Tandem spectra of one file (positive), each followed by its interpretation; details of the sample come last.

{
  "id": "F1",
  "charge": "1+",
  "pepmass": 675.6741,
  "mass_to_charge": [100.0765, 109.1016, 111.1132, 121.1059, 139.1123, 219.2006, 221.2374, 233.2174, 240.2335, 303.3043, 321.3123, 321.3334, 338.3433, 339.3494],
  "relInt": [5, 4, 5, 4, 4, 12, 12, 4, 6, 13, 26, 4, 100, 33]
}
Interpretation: Ion formula C44H87N2O2+; adduct and structure open. tR 3.3 min. Energy setting: 20.
Peak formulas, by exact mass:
100.0765 = C5H10NO+
240.2335 = C15H30NO+
303.3043 = C22H39+
321.3123 = C22H41O+
338.3433 = C22H44NO+

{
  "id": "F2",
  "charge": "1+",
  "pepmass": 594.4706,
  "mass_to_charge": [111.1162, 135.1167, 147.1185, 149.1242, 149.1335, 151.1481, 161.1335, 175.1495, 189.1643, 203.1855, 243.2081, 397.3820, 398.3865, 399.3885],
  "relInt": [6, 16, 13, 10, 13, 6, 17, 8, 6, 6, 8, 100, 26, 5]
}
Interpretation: Formula C35H60O6, ion [M+NH4]+. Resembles Daucosterol (CCC(CCC(C)C1CCC2C3CC=C4CC(OC5OC(CO)C(O)C(O)C5O)CCC4(C)C3CCC12C)C(C)C) but not peak for peak; possibly an isomer. tR 3.4 min. Energy setting: 20.
Peak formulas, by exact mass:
111.1162 = C8H15+
135.1167 = C10H15+
147.1185 = C11H15+
149.1335 = C11H17+
151.1481 = C11H19+
161.1335 = C12H17+
175.1495 = C13H19+
189.1643 = C14H21+
243.2081 = C18H27+
397.3820 = C29H49+

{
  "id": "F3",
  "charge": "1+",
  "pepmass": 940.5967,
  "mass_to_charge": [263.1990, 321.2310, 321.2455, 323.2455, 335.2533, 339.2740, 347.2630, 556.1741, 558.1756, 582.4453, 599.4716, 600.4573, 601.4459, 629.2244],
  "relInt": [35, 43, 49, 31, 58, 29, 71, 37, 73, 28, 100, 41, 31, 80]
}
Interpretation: Level 4: C50H86NO15+. tR 3.4 min. Energy setting: 20.
Peak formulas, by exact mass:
263.1990 = C17H27O2+
558.1756 = C24H32NO14+
582.4453 = C37H60NO4+
599.4716 = C38H63O5+
600.4573 = C37H62NO5+
601.4459 = C37H61O6+

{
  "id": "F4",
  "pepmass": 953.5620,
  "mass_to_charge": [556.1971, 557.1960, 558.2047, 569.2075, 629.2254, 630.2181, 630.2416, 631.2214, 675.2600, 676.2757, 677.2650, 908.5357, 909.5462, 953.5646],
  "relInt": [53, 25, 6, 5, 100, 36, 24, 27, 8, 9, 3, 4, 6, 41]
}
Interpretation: Unassigned. tR 3.4 min. Energy setting: 20.

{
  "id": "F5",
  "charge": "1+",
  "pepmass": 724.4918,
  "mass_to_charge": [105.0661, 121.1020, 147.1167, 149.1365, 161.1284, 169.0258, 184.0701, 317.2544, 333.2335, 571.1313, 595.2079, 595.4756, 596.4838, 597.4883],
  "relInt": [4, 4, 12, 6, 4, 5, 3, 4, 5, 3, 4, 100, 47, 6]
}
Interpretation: Ion formula C40H71NO8P+; adduct and structure open. tR 3.5 min. Energy setting: 20.
Peak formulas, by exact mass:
121.1020 = C9H13+
147.1167 = C11H15+
169.0258 = C4H10O5P+

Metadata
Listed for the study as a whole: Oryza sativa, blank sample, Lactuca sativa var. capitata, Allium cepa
Mass spectrometer: Waters Xevo G2 Q-Tof
Run details: growth med: soil (promix and vermiculite); tissue: leaf, stem; organism: Glebionis coronaria
Study: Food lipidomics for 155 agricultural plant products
